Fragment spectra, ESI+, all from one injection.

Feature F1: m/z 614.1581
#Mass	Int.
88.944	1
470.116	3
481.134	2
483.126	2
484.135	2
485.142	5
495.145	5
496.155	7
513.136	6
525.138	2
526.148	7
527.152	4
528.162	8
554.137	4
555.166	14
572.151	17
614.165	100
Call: Not annotated. It comes off at 376 s.

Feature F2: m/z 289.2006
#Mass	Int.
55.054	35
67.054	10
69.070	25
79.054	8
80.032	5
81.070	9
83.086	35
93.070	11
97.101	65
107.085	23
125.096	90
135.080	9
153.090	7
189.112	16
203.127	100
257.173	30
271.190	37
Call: Likely formula C15H28O5 ([M+H]+, ion C15H29O5+). Class: Fatty Acyls. It comes off at 390 s.
Annotated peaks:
55.054: C4H7+
67.054: C5H7+
69.070: C5H9+
79.054: C6H7+
81.070: C6H9+
83.086: C6H11+
93.070: C7H9+
97.101: C7H13+
107.085: C8H11+
125.096: C8H13O+
135.080: C9H11O+
153.090: C9H13O2+
189.112: C9H17O4+
203.127: C10H19O4+
271.190: C15H27O4+
Chance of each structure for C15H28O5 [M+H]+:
COC(=O)CCCCCCCC(=O)OCC(C)(C)CO (in silico), p=0.11
other, p=0.89

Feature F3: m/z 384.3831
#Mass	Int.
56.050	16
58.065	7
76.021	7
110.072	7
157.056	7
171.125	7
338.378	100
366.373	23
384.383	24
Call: Likely formula C24H49NO2 ([M+H]+, ion C24H50NO2+). It comes off at 559 s.
Annotated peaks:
56.050: C3H6N+
58.065: C3H8N+
338.378: C23H48N+
366.373: C24H48NO+
384.383: C24H50NO2+ (precursor)

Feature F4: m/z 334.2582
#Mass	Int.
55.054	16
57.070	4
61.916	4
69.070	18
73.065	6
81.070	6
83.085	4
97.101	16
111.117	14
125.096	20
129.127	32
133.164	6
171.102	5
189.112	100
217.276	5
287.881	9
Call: The ion is C17H36NO5+. It comes off at 391 s.
Annotated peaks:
55.054: C4H7+
69.070: C5H9+
73.065: C4H9O+
81.070: C6H9+
83.085: C6H11+
97.101: C7H13+
111.117: C8H15+
125.096: C8H13O+
129.127: C8H17O+
171.102: C9H15O3+
189.112: C9H17O4+

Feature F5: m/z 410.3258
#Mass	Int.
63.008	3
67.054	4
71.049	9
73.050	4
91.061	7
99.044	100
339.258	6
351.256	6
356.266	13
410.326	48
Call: The ion is C24H44NO4+. It comes off at 417 s.
Annotated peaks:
71.049: C4H7O+
99.044: C5H7O2+
410.326: C24H44NO4+ (precursor)

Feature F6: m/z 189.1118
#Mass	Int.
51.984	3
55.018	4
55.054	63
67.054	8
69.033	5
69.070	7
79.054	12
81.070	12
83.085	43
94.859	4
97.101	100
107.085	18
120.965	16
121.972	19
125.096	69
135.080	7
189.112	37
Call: The ion is C9H17O4+. Class: Fatty Acyls. It comes off at 391 s.
Annotated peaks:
55.018: C3H3O+
55.054: C4H7+
67.054: C5H7+
69.033: C4H5O+
69.070: C5H9+
79.054: C6H7+
81.070: C6H9+
83.085: C6H11+
97.101: C7H13+
107.085: C8H11+
125.096: C8H13O+
135.080: C9H11O+
189.112: C9H17O4+ (precursor)

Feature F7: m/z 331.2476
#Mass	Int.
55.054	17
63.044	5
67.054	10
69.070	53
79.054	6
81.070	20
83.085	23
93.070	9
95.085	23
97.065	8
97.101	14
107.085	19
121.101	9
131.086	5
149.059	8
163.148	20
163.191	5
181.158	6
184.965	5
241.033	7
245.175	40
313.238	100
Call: Likely formula C18H34O5 ([M+H]+, ion C18H35O5+). It comes off at 413 s.
Annotated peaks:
55.054: C4H7+
63.044: C2H7O2+
67.054: C5H7+
69.070: C5H9+
79.054: C6H7+
81.070: C6H9+
83.085: C6H11+
93.070: C7H9+
95.085: C7H11+
97.065: C6H9O+
97.101: C7H13+
107.085: C8H11+
121.101: C9H13+
131.086: C10H11+
149.059: C9H9O2+
163.148: C12H19+
181.158: C12H21O+
245.175: C13H25O4+
313.238: C18H33O4+
Chance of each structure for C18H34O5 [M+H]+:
CC(C)(CO)COC(=O)CCCCCCCCCCCC(=O)O (in silico), p=0.19
12-(6-hydroxyhexanoyloxy)dodecanoic acid, O=C(O)CCCCCCCCCCCOC(=O)CCCCCO, p=0.05
13-(5-hydroxypentoxy)-13-oxotridecanoic acid, O=C(O)CCCCCCCCCCCC(=O)OCCCCCO, p=0.04
other, p=0.72

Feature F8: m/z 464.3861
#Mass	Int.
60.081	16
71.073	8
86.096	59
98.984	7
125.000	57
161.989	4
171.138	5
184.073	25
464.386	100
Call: The ion is C25H55NO4P+. It comes off at 521 s.
Annotated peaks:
60.081: C3H10N+
86.096: C5H12N+
98.984: H4O4P+
125.000: C2H6O4P+
184.073: C5H15NO4P+
464.386: C25H55NO4P+ (precursor)

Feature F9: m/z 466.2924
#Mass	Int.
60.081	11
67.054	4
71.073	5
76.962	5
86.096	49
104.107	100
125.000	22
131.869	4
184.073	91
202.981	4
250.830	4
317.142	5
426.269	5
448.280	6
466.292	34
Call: [M+H]+ of LPC 14:1, C22H44NO7P (rule-based lipid annotation). The chain is known only by its carbons and double bonds. It comes off at 395 s.
Annotated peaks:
60.081: C3H10N+
86.096: C5H12N+
104.107: C5H14NO+
125.000: C2H6O4P+
184.073: C5H15NO4P+
466.292: C22H45NO7P+ (precursor)

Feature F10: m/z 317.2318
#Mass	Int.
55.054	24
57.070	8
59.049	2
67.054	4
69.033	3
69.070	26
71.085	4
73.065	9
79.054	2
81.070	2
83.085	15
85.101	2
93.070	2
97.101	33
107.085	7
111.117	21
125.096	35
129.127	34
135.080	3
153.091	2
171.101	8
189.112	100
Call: Likely formula C17H32O5 ([M+H]+, ion C17H33O5+). It comes off at 391 s.
Annotated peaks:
55.054: C4H7+
57.070: C4H9+
67.054: C5H7+
69.070: C5H9+
73.065: C4H9O+
83.085: C6H11+
97.101: C7H13+
107.085: C8H11+
111.117: C8H15+
125.096: C8H13O+
129.127: C8H17O+
171.101: C9H15O3+
189.112: C9H17O4+

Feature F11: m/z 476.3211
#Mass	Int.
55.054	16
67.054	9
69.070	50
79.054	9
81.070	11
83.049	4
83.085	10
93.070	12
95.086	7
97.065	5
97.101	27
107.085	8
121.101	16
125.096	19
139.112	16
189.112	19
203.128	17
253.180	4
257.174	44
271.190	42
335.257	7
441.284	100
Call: Likely formula C24H42O8 ([M+NH4]+, ion C24H46NO8+). Class: Fatty Acyls. It comes off at 420 s.
Annotated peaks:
55.054: C4H7+
67.054: C5H7+
69.070: C5H9+
79.054: C6H7+
81.070: C6H9+
83.085: C6H11+
93.070: C7H9+
95.086: C7H11+
97.065: C6H9O+
97.101: C7H13+
107.085: C8H11+
121.101: C9H13+
125.096: C8H13O+
139.112: C9H15O+
189.112: C9H17O4+
203.128: C10H19O4+
253.180: C15H25O3+
257.174: C14H25O4+
271.190: C15H27O4+
335.257: C21H35O3+
441.284: C24H41O7+
Chance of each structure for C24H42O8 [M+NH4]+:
CC(C)(COC(=O)CCCCCCCCC(=O)O)COC(=O)CCCCCCCC(=O)O (in silico), p=0.17
10-[4-(9-carboxynonanoyloxy)butoxy]-10-oxodecanoic acid, O=C(O)CCCCCCCCC(=O)OCCCCOC(=O)CCCCCCCCC(=O)O, p=0.04
other, p=0.79

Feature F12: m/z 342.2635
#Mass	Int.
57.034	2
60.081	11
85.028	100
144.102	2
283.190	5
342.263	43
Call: Level 3: CAR 12:1 | C19H35NO4 | [M+H]+. It comes off at 359 s.
Annotated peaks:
60.081: C3H10N+
85.028: C4H5O2+
283.190: C16H27O4+
342.263: C19H36NO4+ (precursor)

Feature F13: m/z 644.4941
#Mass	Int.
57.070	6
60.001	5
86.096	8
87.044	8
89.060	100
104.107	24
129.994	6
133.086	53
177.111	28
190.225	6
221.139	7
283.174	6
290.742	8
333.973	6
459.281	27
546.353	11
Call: The ion is C32H70NO11+. Class: Organooxygen compounds. It comes off at 493 s.
Annotated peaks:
57.070: C4H9+
87.044: C4H7O2+
89.060: C4H9O2+
133.086: C6H13O3+
177.111: C8H17O4+
221.139: C10H21O5+
459.281: C20H43O11+

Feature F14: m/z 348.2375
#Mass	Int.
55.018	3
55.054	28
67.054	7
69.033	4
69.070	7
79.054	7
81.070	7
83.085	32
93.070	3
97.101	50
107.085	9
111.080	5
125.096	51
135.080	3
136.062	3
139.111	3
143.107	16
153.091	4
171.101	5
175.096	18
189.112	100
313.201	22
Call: Likely formula C17H30O6 ([M+NH4]+, ion C17H34NO6+). Class: Fatty Acyls. It comes off at 368 s.
Annotated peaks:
55.054: C4H7+
67.054: C5H7+
69.033: C4H5O+
69.070: C5H9+
79.054: C6H7+
81.070: C6H9+
83.085: C6H11+
97.101: C7H13+
107.085: C8H11+
111.080: C7H11O+
125.096: C8H13O+
143.107: C8H15O2+
171.101: C9H15O3+
175.096: C8H15O4+
189.112: C9H17O4+
313.201: C17H29O5+

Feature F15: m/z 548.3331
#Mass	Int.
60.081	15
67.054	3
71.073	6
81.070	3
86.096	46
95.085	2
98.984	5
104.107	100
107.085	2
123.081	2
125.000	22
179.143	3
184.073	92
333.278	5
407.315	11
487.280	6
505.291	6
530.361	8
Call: The ion is C27H51NO8P+. Class: Glycerophospholipids. It comes off at 480 s.
Annotated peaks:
60.081: C3H10N+
86.096: C5H12N+
98.984: H4O4P+
104.107: C5H14NO+
125.000: C2H6O4P+
184.073: C5H15NO4P+
333.278: C22H37O2+
407.315: C25H43O4+
505.291: C25H46O8P+

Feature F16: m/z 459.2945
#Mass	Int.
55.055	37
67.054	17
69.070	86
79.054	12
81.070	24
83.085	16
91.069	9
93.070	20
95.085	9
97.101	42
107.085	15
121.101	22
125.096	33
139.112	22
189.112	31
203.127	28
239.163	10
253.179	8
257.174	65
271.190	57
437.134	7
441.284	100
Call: Likely formula C24H42O8 ([M+H]+, ion C24H43O8+). Class: Fatty Acyls. It comes off at 420 s.
Annotated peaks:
55.055: C4H7+
67.054: C5H7+
69.070: C5H9+
79.054: C6H7+
81.070: C6H9+
83.085: C6H11+
93.070: C7H9+
95.085: C7H11+
97.101: C7H13+
107.085: C8H11+
121.101: C9H13+
125.096: C8H13O+
139.112: C9H15O+
189.112: C9H17O4+
203.127: C10H19O4+
239.163: C14H23O3+
253.179: C15H25O3+
257.174: C14H25O4+
271.190: C15H27O4+
441.284: C24H41O7+
Chance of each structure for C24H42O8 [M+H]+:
CC(C)(COC(=O)CCCCCCCCC(=O)O)COC(=O)CCCCCCCC(=O)O (in silico), p=0.20
other, p=0.80

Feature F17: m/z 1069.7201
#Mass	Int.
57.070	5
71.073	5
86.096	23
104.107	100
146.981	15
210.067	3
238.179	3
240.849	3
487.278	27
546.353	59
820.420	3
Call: The ion is C52H108N2NaO14P2+. Class: Glycerophospholipids. It comes off at 496 s.
Annotated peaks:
57.070: C4H9+
86.096: C5H12N+
104.107: C5H14NO+
146.981: C2H5NaO4P+

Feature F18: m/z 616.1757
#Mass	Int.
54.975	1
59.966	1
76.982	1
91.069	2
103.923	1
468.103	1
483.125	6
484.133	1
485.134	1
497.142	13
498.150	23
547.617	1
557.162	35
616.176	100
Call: No confident match or formula. It comes off at 377 s.

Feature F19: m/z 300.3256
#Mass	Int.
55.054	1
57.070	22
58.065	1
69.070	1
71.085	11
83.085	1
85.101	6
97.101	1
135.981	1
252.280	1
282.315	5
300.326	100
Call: Likely formula C19H41NO ([M+H]+, ion C19H42NO+). Class: Organonitrogen compounds. It comes off at 471 s.
Annotated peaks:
55.054: C4H7+
57.070: C4H9+
69.070: C5H9+
71.085: C5H11+
83.085: C6H11+
85.101: C6H13+
282.315: C19H40N+
300.326: C19H42NO+ (precursor)
Chance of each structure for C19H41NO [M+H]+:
N-nonadecylhydroxylamine, CCCCCCCCCCCCCCCCCCCNO, p=0.16
other, p=0.84

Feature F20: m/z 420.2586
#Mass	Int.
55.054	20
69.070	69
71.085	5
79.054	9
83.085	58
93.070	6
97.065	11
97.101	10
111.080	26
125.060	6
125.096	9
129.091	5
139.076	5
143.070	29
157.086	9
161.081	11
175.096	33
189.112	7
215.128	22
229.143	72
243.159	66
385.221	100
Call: Likely formula C20H34O8 ([M+NH4]+, ion C20H38NO8+). It comes off at 366 s.
Annotated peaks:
55.054: C4H7+
69.070: C5H9+
71.085: C5H11+
79.054: C6H7+
83.085: C6H11+
93.070: C7H9+
97.065: C6H9O+
97.101: C7H13+
111.080: C7H11O+
125.060: C7H9O2+
125.096: C8H13O+
129.091: C7H13O2+
139.076: C8H11O2+
143.070: C7H11O3+
157.086: C8H13O3+
161.081: C7H13O4+
175.096: C8H15O4+
189.112: C9H17O4+
215.128: C11H19O4+
229.143: C12H21O4+
243.159: C13H23O4+
385.221: C20H33O7+

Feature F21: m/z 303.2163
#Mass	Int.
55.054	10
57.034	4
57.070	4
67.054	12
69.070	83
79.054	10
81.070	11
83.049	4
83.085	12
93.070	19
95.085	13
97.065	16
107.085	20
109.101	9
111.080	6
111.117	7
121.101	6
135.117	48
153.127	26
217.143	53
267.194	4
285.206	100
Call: Likely formula C16H30O5 ([M+H]+, ion C16H31O5+). It comes off at 376 s.
Annotated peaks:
55.054: C4H7+
67.054: C5H7+
69.070: C5H9+
79.054: C6H7+
81.070: C6H9+
83.085: C6H11+
93.070: C7H9+
95.085: C7H11+
97.065: C6H9O+
107.085: C8H11+
109.101: C8H13+
111.080: C7H11O+
111.117: C8H15+
121.101: C9H13+
135.117: C10H15+
153.127: C10H17O+
217.143: C11H21O4+
285.206: C16H29O4+
Chance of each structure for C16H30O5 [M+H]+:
CC(C)(CO)COC(=O)CCCCCCCCCC(=O)O (in silico), p=0.18
other, p=0.82

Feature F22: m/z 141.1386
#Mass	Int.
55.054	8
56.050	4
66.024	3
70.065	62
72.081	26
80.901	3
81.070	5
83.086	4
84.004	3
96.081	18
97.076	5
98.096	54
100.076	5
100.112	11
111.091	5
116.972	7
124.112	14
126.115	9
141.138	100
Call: The ion is C8H17N2+. It comes off at 555 s.
Annotated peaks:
55.054: C4H7+
56.050: C3H6N+
70.065: C4H8N+
72.081: C4H10N+
81.070: C6H9+
83.086: C6H11+
96.081: C6H10N+
97.076: C5H9N2+
98.096: C6H12N+
100.112: C6H14N+
111.091: C6H11N2+
124.112: C8H14N+
141.138: C8H17N2+ (precursor)

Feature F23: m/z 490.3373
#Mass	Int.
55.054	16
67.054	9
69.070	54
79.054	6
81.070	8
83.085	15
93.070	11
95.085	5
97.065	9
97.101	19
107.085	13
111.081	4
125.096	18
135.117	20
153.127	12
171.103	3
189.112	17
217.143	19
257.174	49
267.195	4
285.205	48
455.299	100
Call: Likely formula C25H44O8 ([M+NH4]+, ion C25H48NO8+). It comes off at 434 s.
Annotated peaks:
55.054: C4H7+
67.054: C5H7+
69.070: C5H9+
79.054: C6H7+
81.070: C6H9+
83.085: C6H11+
93.070: C7H9+
95.085: C7H11+
97.065: C6H9O+
97.101: C7H13+
107.085: C8H11+
125.096: C8H13O+
135.117: C10H15+
153.127: C10H17O+
189.112: C9H17O4+
217.143: C11H21O4+
257.174: C14H25O4+
267.195: C16H27O3+
285.205: C16H29O4+
455.299: C25H43O7+
Chance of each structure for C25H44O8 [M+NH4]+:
CC(C)(COC(=O)CCCCCCCCCC(=O)O)COC(=O)CCCCCCCC(=O)O (in silico), p=0.14
CC(C)(COC(=O)CCCCCCCCC(=O)O)COC(=O)CCCCCCCCC(=O)O, p=0.07
other, p=0.79

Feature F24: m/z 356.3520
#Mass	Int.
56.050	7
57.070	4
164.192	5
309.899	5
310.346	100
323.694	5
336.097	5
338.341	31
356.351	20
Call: Likely formula C22H45NO2 ([M+H]+, ion C22H46NO2+). Class: Carboxylic acids and derivatives. It comes off at 520 s.
Annotated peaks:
56.050: C3H6N+
57.070: C4H9+
310.346: C21H44N+
338.341: C22H44NO+
356.351: C22H46NO2+ (precursor)
Chance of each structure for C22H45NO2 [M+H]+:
2-(hexylamino)hexadecanoic acid, CCCCCCCCCCCCCCC(NCCCCCC)C(=O)O, p=0.39
2-(undecylamino)undecanoic acid, CCCCCCCCCCCNC(CCCCCCCCC)C(=O)O, p=0.16
2-(octadecylamino)butanoic acid, CCCCCCCCCCCCCCCCCCNC(CC)C(=O)O, p=0.12
other, p=0.33

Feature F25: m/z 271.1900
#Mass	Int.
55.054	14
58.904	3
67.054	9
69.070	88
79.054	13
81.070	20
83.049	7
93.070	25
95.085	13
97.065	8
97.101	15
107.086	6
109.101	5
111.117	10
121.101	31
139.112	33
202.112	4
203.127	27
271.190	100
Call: The ion is C15H27O4+. It comes off at 358 s.
Annotated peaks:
55.054: C4H7+
67.054: C5H7+
69.070: C5H9+
79.054: C6H7+
81.070: C6H9+
83.049: C5H7O+
93.070: C7H9+
95.085: C7H11+
97.065: C6H9O+
97.101: C7H13+
107.086: C8H11+
109.101: C8H13+
111.117: C8H15+
121.101: C9H13+
139.112: C9H15O+
203.127: C10H19O4+
271.190: C15H27O4+ (precursor)

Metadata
Sample origin: Mus musculus
MS platform: Q Exactive
Preparation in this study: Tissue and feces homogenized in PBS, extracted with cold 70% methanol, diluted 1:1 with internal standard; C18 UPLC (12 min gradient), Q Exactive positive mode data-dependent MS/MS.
Run details: extract: 70% methanol; material: blood serum; genotype: Baat knockout
Dataset: BAAT knockout mouse metabolome
